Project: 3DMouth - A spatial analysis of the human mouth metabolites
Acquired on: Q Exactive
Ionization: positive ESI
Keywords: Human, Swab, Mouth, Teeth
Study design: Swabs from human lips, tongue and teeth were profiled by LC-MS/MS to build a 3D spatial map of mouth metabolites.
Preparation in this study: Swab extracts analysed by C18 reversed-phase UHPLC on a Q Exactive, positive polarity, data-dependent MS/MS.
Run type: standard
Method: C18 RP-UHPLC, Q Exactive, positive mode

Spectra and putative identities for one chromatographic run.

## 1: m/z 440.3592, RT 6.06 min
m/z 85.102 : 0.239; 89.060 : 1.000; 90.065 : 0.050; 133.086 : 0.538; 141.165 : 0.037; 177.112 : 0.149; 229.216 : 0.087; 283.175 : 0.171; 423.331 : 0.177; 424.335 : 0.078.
Likely formula C22H46O7 ([M+NH4]+, ion C22H50NO7+). Class: Organooxygen compounds.
Fragment ions: 85.102 C6H13+ | 89.060 C4H9O2+ | 133.086 C6H13O3+ | 177.112 C8H17O4+ | 229.216 C14H29O2+ | 283.175 C12H27O7+ | 423.331 C22H47O7+
Ranked candidates for C22H46O7 [M+NH4]+: CCCCCCCCCCOCCOCCOCCOCCOCCOCCO (45%) | CC(C)CCCCCCCOCCOCCOCCOCCOCCOCCO (6%) | other (49%)

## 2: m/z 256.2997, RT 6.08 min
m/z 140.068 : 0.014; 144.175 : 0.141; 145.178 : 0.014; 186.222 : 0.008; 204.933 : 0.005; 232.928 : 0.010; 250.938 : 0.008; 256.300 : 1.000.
Composition C17H38N+; not identified further. Class: Organonitrogen compounds.
Fragment ions: 144.175 C9H22N+ | 186.222 C12H28N+ | 256.300 C17H38N+ precursor

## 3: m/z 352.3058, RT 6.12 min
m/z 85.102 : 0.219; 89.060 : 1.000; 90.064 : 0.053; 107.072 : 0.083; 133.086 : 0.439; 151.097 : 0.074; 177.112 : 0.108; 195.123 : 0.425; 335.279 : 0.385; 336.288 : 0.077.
Likely formula C18H38O5 ([M+NH4]+, ion C18H42NO5+). Class: Organooxygen compounds.
Fragment ions: 85.102 C6H13+ | 107.072 C4H11O3+ | 151.097 C6H15O4+ | 195.123 C8H19O5+ | 335.279 C18H39O5+
Ranked candidates for C18H38O5 [M+NH4]+: 2-[2-[2-(2-decoxyethoxy)ethoxy]ethoxy]ethanol, CCCCCCCCCCOCCOCCOCCOCCO (37%) | 2-[2-[2-[2-(8-methylnonoxy)ethoxy]ethoxy]ethoxy]ethanol, CC(C)CCCCCCCOCCOCCOCCOCCO (5%) | other (58%)

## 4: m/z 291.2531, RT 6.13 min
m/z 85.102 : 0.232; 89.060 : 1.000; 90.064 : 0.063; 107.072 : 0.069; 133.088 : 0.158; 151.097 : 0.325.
Likely formula C16H34O4 ([M+H]+, ion C16H35O4+). Class: Organooxygen compounds.
Fragment ions: 85.102 C6H13+ | 107.072 C4H11O3+ | 151.097 C6H15O4+
Ranked candidates for C16H34O4 [M+H]+: 2-[2-(2-decoxyethoxy)ethoxy]ethanol, CCCCCCCCCCOCCOCCOCCO (30%) | 2-[2-[2-(8-methylnonoxy)ethoxy]ethoxy]ethanol, CC(C)CCCCCCCOCCOCCOCCO (16%) | 2-[2-[2-(7-methylnonoxy)ethoxy]ethoxy]ethanol, CCC(C)CCCCCCOCCOCCOCCO (6%) | 2-[2-[2-(3-methylnonoxy)ethoxy]ethoxy]ethanol, CCCCCCC(C)CCOCCOCCOCCO (6%) | other (42%)

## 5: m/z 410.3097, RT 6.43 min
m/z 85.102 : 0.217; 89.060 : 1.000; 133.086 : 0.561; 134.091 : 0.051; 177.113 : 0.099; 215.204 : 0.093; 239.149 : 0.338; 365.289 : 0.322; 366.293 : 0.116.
Likely formula C20H40O7 ([M+NH4]+, ion C20H44NO7+). Class: Carboxylic acids and derivatives.
Fragment ions: 85.102 C6H13+ | 89.060 C4H9O2+ | 133.086 C6H13O3+ | 177.113 C8H17O4+ | 239.149 C10H23O6+ | 365.289 C19H41O6+
Ranked candidates for C20H40O7 [M+NH4]+: CCCCCCCCCOCCOCCOCCOCCOCCOC=O (in silico) (14%) | other (86%)

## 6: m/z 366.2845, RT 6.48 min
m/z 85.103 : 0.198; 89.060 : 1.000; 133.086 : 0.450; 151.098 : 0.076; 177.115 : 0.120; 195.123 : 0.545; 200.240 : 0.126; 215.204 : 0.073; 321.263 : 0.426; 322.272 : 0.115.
Likely formula C18H36O6 ([M+NH4]+, ion C18H40NO6+). Class: Carboxylic acids and derivatives.
Fragment ions: 85.103 C6H13+ | 89.060 C4H9O2+ | 133.086 C6H13O3+ | 151.098 C6H15O4+ | 195.123 C8H19O5+ | 321.263 C17H37O5+

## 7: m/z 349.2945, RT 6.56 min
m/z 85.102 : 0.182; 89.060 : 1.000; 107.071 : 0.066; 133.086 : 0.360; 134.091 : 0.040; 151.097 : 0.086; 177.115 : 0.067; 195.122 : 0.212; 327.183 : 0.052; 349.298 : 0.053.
Likely formula C19H40O5 ([M+H]+, ion C19H41O5+). Class: Organooxygen compounds.
Fragment ions: 85.102 C6H13+ | 107.071 C4H11O3+ | 151.097 C6H15O4+ | 195.122 C8H19O5+ | 349.298 C19H41O5+ precursor
Ranked candidates for C19H40O5 [M+H]+: 2-[2-[2-(2-undecoxyethoxy)ethoxy]ethoxy]ethanol, CCCCCCCCCCCOCCOCCOCCOCCO (43%) | 2-[2-[2-[2-(3-methyldecoxy)ethoxy]ethoxy]ethoxy]ethanol, CCCCCCCC(C)CCOCCOCCOCCOCCO (6%) | 2-[2-[2-[2-(2-methyldecoxy)ethoxy]ethoxy]ethoxy]ethanol, CCCCCCCCC(C)COCCOCCOCCOCCO (5%) | 2-[2-[2-[2-(9-methyldecoxy)ethoxy]ethoxy]ethoxy]ethanol, CC(C)CCCCCCCCOCCOCCOCCOCCO (4%) | 2-[2-[2-[2-(4-methyldecoxy)ethoxy]ethoxy]ethoxy]ethanol, CCCCCCC(C)CCCOCCOCCOCCOCCO (3%) | other (39%)

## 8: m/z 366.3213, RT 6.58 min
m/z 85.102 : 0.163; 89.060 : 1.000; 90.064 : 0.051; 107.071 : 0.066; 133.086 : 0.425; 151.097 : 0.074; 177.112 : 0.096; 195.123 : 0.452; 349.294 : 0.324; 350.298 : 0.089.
Likely formula C19H40O5 ([M+NH4]+, ion C19H44NO5+). Class: Organooxygen compounds.
Fragment ions: 85.102 C6H13+ | 107.071 C4H11O3+ | 151.097 C6H15O4+ | 195.123 C8H19O5+ | 349.294 C19H41O5+
Ranked candidates for C19H40O5 [M+NH4]+: 2-[2-[2-(2-undecoxyethoxy)ethoxy]ethoxy]ethanol, CCCCCCCCCCCOCCOCCOCCOCCO (49%) | other (51%)

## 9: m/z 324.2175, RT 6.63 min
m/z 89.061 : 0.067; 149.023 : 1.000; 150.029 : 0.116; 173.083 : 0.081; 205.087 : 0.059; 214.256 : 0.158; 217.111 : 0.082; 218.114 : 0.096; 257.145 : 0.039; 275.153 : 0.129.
Composition C18H30NO4+; not identified further. Class: Benzene and substituted derivatives.
Fragment ions: 149.023 C8H5O3+ | 173.083 C8H13O4+

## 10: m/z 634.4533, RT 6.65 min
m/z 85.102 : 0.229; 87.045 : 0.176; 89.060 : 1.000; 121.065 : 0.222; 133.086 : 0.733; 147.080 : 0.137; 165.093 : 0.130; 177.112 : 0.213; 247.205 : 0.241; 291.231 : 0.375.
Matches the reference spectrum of Nonoxynol-9. Formula C33H60O10, ion [M+NH4]+, structure CCCCCCCCCc1ccc(OCCOCCOCCOCCOCCOCCOCCOCCOCCO)cc1. Belongs to Benzenoids > Phenol ethers.
Fragment ions: 85.102 C6H13+ from *CCCCCC | 87.045 C4H7O2+ | 89.060 C4H9O2+ from *CCOCCO | 121.065 C8H9O+ | 133.086 C6H13O3+ from *CCOCCOCCO | 147.080 C10H11O+ | 177.112 C8H17O4+ from *CCOCCOCCOCCO | 247.205 C17H27O+ from *CCOc1ccc(CCCCCCCCC)cc1 | 291.231 C19H31O2+ from *CCOCCOc1ccc(CCCCCCCCC)cc1

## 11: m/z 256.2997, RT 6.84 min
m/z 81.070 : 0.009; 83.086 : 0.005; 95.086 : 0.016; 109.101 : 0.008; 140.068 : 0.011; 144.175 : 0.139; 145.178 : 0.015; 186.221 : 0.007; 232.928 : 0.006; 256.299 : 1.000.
Composition C17H38N+; not identified further. Class: Organonitrogen compounds.
Fragment ions: 144.175 C9H22N+ | 186.221 C12H28N+ | 256.299 C17H38N+ precursor

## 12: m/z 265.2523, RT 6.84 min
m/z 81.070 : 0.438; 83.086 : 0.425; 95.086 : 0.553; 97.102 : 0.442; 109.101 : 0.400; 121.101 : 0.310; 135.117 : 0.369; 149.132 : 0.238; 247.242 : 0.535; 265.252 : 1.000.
Composition C18H33O+; not identified further. Class: Fatty Acyls.
Fragment ions: 81.070 C6H9+ | 83.086 C6H11+ | 95.086 C7H11+ | 97.102 C7H13+ | 109.101 C8H13+ | 121.101 C9H13+ | 135.117 C10H15+ | 149.132 C11H17+ | 247.242 C18H31+ | 265.252 C18H33O+ precursor

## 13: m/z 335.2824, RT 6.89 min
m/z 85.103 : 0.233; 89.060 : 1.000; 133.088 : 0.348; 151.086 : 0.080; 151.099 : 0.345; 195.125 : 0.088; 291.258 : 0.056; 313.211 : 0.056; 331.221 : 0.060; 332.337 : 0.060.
Likely formula C18H38O5 ([M+H]+, ion C18H39O5+). Class: Organooxygen compounds.
Fragment ions: 85.103 C6H13+ | 195.125 C8H19O5+
Ranked candidates for C18H38O5 [M+H]+: 2-[2-[2-(2-decoxyethoxy)ethoxy]ethoxy]ethanol, CCCCCCCCCCOCCOCCOCCOCCO (25%) | 2-[2-[2-[2-(8-methylnonoxy)ethoxy]ethoxy]ethoxy]ethanol, CC(C)CCCCCCCOCCOCCOCCOCCO (4%) | 2-[2-[2-[2-(3-methylnonoxy)ethoxy]ethoxy]ethoxy]ethanol, CCCCCCC(C)CCOCCOCCOCCOCCO (3%) | other (68%)

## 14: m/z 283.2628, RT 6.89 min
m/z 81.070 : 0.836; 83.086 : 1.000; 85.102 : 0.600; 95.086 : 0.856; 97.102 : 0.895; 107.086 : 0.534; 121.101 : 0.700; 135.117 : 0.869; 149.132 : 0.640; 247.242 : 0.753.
Composition C18H35O2+; not identified further.
Fragment ions: 81.070 C6H9+ | 83.086 C6H11+ | 85.102 C6H13+ | 95.086 C7H11+ | 97.102 C7H13+ | 107.086 C8H11+ | 121.101 C9H13+ | 135.117 C10H15+ | 149.132 C11H17+ | 247.242 C18H31+

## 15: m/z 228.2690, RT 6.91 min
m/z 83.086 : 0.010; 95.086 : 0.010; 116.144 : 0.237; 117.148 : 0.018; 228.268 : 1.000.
Composition C15H34N+; not identified further. Class: Organonitrogen compounds.
Fragment ions: 83.086 C6H11+ | 116.144 C7H18N+ | 228.268 C15H34N+ precursor

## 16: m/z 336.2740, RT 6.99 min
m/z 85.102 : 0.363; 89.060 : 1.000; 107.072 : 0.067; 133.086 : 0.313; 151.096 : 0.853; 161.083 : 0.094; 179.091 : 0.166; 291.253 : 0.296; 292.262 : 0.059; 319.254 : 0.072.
Likely formula C17H34O5 ([M+NH4]+, ion C17H38NO5+). Class: Carboxylic acids and derivatives.
Fragment ions: 85.102 C6H13+ | 107.072 C4H11O3+ | 151.096 C6H15O4+ | 179.091 C7H15O5+ | 291.253 C16H35O4+
Ranked candidates for C17H34O5 [M+NH4]+: CCCCCCCCCCOCCOCCOCCOC=O (in silico) (17%) | other (83%)

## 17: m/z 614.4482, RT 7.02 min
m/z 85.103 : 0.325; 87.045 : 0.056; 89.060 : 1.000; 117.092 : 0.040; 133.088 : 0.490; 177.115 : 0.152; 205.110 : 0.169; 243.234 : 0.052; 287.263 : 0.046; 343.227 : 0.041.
Likely formula C30H60O11 ([M+NH4]+, ion C30H64NO11+). Class: Carboxylic acids and derivatives.
Fragment ions: 85.103 C6H13+ | 87.045 C4H7O2+ | 89.060 C4H9O2+ | 133.088 C6H13O3+ | 243.234 C15H31O2+
Ranked candidates for C30H60O11 [M+NH4]+: CCCCCCCCCCCOCCOCCOCCOCCOCCOCCOCCOCCOCCC(=O)O (in silico) (11%) | CCCCCCCCCCCC(=O)OCCOCCOCCOCCOCCOCCOCCOCCOCCO (6%) | CCCCCCCCCCCOCCOCCOCCOCCOCCOCCOCCOCCOCC(=O)OC (in silico) (6%) | other (77%)

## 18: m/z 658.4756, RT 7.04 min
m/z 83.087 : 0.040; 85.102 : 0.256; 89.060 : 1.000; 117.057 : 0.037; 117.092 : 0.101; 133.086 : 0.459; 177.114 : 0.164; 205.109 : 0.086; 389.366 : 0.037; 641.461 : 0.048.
Likely formula C32H64O12 ([M+NH4]+, ion C32H68NO12+). Class: Carboxylic acids and derivatives.
Fragment ions: 85.102 C6H13+ | 89.060 C4H9O2+ | 117.092 C6H13O2+ | 133.086 C6H13O3+ | 177.114 C8H17O4+ | 205.109 C9H17O5+
Ranked candidates for C32H64O12 [M+NH4]+: CCCCCCCCCCCC(=O)OCCOCCOCCOCCOCCOCCOCCOCCOCCOCCO (6%) | CCCCCCCCCCOCCOCCOCCOCCOCCOCCOCCOCCOCCOCCOC(C)=O (5%) | CCCCCCCCCCCCOCCOCCOCCOCCOCCOCCOCCOCCOCCOCC(=O)O (4%) | CCCCCCCCCCCOCCOCCOCCOCCOCCOCCOCCOCCOCCOCCC(=O)O (in silico) (3%) | other (82%)

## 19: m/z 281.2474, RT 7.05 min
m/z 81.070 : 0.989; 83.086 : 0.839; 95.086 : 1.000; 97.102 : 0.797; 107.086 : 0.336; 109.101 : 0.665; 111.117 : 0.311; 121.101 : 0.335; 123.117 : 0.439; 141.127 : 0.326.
Composition C18H33O2+; not identified further. Class: Fatty Acyls.
Fragment ions: 81.070 C6H9+ | 83.086 C6H11+ | 95.086 C7H11+ | 97.102 C7H13+ | 107.086 C8H11+ | 109.101 C8H13+ | 111.117 C8H15+ | 121.101 C9H13+ | 123.117 C9H15+ | 141.127 C9H17O+

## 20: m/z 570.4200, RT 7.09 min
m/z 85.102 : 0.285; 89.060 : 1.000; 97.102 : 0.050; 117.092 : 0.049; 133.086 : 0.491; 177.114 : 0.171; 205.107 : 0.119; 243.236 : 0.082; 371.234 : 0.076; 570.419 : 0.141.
Likely formula C28H56O10 ([M+NH4]+, ion C28H60NO10+). Class: Carboxylic acids and derivatives.
Fragment ions: 85.102 C6H13+ | 89.060 C4H9O2+ | 97.102 C7H13+ | 117.092 C6H13O2+ | 133.086 C6H13O3+ | 177.114 C8H17O4+ | 205.107 C9H17O5+ | 570.419 C28H60NO10+ precursor

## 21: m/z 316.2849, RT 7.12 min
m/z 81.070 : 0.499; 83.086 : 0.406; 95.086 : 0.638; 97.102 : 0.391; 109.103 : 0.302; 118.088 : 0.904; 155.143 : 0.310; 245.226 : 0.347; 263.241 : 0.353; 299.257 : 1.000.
Composition C18H38NO3+; not identified further.
Fragment ions: 81.070 C6H9+ | 83.086 C6H11+ | 95.086 C7H11+ | 97.102 C7H13+ | 109.103 C8H13+ | 155.143 C10H19O+ | 245.226 C18H29+ | 299.257 C18H35O3+

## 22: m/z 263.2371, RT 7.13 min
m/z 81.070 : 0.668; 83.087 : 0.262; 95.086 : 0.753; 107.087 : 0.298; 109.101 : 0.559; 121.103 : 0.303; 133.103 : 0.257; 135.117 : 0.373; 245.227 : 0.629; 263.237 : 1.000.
Composition C18H31O+; not identified further. Class: Fatty Acyls.
Fragment ions: 81.070 C6H9+ | 83.087 C6H11+ | 95.086 C7H11+ | 107.087 C8H11+ | 109.101 C8H13+ | 121.103 C9H13+ | 133.103 C10H13+ | 135.117 C10H15+ | 245.227 C18H29+ | 263.237 C18H31O+ precursor

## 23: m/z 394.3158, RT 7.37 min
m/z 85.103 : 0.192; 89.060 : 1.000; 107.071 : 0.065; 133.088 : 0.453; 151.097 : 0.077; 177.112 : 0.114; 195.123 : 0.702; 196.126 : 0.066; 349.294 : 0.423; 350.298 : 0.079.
Likely formula C20H40O6 ([M+NH4]+, ion C20H44NO6+). Class: Carboxylic acids and derivatives.
Fragment ions: 85.103 C6H13+ | 89.060 C4H9O2+ | 107.071 C4H11O3+ | 133.088 C6H13O3+ | 151.097 C6H15O4+ | 177.112 C8H17O4+ | 195.123 C8H19O5+ | 349.294 C19H41O5+
Ranked candidates for C20H40O6 [M+NH4]+: CCCCCCCCCCCOCCOCCOCCOCCOC=O (in silico) (11%) | CCCCCCCCC=COCCOCCOCCOCCOCCO (in silico) (3%) | other (86%)

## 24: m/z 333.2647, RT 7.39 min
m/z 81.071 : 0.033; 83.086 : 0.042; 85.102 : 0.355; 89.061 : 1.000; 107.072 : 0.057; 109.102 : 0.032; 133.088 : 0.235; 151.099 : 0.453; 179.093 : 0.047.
Likely formula C18H36O5 ([M+H]+, ion C18H37O5+).
Fragment ions: 83.086 C6H11+ | 85.102 C6H13+ | 107.072 C4H11O3+ | 179.093 C7H15O5+

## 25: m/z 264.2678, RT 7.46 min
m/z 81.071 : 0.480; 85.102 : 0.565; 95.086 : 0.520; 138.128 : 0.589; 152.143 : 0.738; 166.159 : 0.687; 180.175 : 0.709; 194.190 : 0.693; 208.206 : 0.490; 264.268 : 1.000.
Composition C18H34N+; not identified further. Class: Organonitrogen compounds.
Fragment ions: 81.071 C6H9+ | 85.102 C6H13+ | 95.086 C7H11+ | 138.128 C9H16N+ | 152.143 C10H18N+ | 166.159 C11H20N+ | 180.175 C12H22N+ | 194.190 C13H24N+ | 208.206 C14H26N+ | 264.268 C18H34N+ precursor

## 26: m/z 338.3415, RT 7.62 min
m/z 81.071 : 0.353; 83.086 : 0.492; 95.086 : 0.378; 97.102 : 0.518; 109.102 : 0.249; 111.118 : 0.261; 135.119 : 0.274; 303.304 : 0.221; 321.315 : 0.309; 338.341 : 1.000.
Composition C22H44NO+; not identified further. Class: Fatty Acyls.
Fragment ions: 81.071 C6H9+ | 83.086 C6H11+ | 95.086 C7H11+ | 97.102 C7H13+ | 109.102 C8H13+ | 111.118 C8H15+ | 135.119 C10H15+ | 303.304 C22H39+ | 321.315 C22H41O+ | 338.341 C22H44NO+ precursor

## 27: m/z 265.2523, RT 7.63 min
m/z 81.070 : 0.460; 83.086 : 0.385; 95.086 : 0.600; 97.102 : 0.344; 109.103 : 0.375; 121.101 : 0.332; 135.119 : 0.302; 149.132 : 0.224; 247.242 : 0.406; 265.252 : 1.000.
Composition C18H33O+; not identified further.
Fragment ions: 81.070 C6H9+ | 83.086 C6H11+ | 95.086 C7H11+ | 97.102 C7H13+ | 109.103 C8H13+ | 121.101 C9H13+ | 135.119 C10H15+ | 149.132 C11H17+ | 247.242 C18H31+ | 265.252 C18H33O+ precursor

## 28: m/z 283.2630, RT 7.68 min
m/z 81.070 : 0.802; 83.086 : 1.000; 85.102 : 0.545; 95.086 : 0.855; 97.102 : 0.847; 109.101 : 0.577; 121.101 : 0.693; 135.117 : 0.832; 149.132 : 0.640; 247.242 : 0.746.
Composition C18H35O2+; not identified further.
Fragment ions: 81.070 C6H9+ | 83.086 C6H11+ | 85.102 C6H13+ | 95.086 C7H11+ | 97.102 C7H13+ | 109.101 C8H13+ | 121.101 C9H13+ | 135.117 C10H15+ | 149.132 C11H17+ | 247.242 C18H31+

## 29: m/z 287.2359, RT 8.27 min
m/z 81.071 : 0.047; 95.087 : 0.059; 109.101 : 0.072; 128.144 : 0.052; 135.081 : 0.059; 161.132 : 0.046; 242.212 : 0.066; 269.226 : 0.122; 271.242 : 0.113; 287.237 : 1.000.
Composition C20H31O+; not identified further.
Fragment ions: 81.071 C6H9+ | 95.087 C7H11+ | 109.101 C8H13+ | 135.081 C9H11O+ | 161.132 C12H17+ | 269.226 C20H29+ | 287.237 C20H31O+ precursor

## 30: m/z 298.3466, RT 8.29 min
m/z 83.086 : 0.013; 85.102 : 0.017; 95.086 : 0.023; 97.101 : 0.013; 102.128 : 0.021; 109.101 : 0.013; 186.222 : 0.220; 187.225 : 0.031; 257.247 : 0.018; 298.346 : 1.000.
Composition C20H44N+; not identified further. Class: Organonitrogen compounds.
Fragment ions: 83.086 C6H11+ | 85.102 C6H13+ | 97.101 C7H13+ | 102.128 C6H16N+ | 186.222 C12H28N+ | 298.346 C20H44N+ precursor
